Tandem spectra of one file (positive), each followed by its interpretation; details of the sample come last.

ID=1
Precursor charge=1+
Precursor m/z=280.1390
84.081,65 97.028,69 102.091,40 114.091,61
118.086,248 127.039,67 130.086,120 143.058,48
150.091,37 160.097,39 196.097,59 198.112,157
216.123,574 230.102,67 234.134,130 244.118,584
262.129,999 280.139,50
Level 3: related to the [M+H]+ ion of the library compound, CC(C)CC(NC(C=O)C(O)C(O)C(O)CO)C(=O)O, with -CH2 (-14.0157 Da). Likely C11H21NO7, observed as [M+H]+. Most simply one CH2 fewer (demethylated form or lower homolog), position undetermined. Treat the relationship as a lead only. Retention time: 31 s.

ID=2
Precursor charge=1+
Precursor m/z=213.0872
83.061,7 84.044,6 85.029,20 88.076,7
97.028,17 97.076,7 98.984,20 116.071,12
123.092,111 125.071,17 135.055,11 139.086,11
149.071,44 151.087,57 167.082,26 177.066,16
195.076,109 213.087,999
Peaks explained: 195.076 C9H11N2O3+, 151.087 C8H11N2O+, 123.092 C7H11N2+. Likely formula C9H12N2O4 ([M+H]+, ion C9H13N2O4+). Estimated probability 0.70. Retention time: 33 s.

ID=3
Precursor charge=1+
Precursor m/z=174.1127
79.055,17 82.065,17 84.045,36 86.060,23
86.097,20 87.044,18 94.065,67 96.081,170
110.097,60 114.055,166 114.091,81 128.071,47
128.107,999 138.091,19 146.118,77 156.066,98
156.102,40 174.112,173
Peaks explained: 128.107 C7H14NO+, 114.055 C5H8NO2+, 96.081 C6H10N+. The ion is C8H16NO3+. Likely class: Carboxylic acids and derivatives. Estimated probability 1.00. Retention time: 34 s.

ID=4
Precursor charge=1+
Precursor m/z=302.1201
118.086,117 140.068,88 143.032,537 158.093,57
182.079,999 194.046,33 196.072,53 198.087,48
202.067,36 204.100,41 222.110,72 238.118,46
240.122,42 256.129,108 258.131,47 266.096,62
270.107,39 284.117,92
Level 3: C11H21NO7 | [M+Na]+ | C(=O)(O)C(NC(C=O)C(O)C(O)C(O)CO)C(C)C or isomer. Retention time: 35 s.

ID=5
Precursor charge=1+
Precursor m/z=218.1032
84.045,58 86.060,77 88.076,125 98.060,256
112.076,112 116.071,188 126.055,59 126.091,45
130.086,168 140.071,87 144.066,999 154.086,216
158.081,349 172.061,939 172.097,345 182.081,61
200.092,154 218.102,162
Main product ions: 172.097 C8H14NO3+, 172.061 C7H10NO4+, 158.081 C7H12NO3+, 144.066 C6H10NO3+. Likely formula C9H15NO5 ([M+H]+, ion C9H16NO5+). Likely class: Carboxylic acids and derivatives. Estimated probability 0.94. Retention time: 35 s.
Ranked candidates for C9H15NO5 [M+H]+: CCC(C(=O)O)N1CC(O)CC1C(=O)O 16%; CC(O)C(C(=O)O)N1CCCC1C(=O)O (in silico) 4%; other 80%

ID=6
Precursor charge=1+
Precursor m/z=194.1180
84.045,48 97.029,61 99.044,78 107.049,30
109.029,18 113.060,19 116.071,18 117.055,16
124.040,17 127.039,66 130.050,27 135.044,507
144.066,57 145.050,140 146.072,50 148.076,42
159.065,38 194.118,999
The ion is C11H16NO2+. Estimated probability 1.00. Retention time: 36 s.

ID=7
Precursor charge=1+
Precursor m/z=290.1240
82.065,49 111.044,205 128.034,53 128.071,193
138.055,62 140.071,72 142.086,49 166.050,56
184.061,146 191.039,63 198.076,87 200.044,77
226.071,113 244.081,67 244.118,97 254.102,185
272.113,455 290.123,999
Fragments: 272.113 C12H18NO6+, 111.044 C6H7O2+. The ion is C12H20NO7+. Estimated probability 1.00. Retention time: 36 s.

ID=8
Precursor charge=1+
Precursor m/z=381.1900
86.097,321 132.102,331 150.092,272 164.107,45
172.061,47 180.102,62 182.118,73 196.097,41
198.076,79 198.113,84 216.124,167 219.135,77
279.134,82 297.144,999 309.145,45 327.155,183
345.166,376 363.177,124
Fragments: 345.166 C15H25N2O7+, 297.144 C14H21N2O5+, 132.102 C6H14NO2+, 86.097 C5H12N+. Likely formula C15H28N2O9 ([M+H]+, ion C15H29N2O9+). Likely class: Carboxylic acids and derivatives. Estimated probability 0.94. Retention time: 37 s.

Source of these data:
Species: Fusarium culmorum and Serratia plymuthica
Mass spectrometer: Q-Exactive
Preparation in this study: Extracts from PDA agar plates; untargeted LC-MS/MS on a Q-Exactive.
Medium: PDA agar
Treatment: co-culture interaction zone
Project: Fusarium - Serratia Interaction
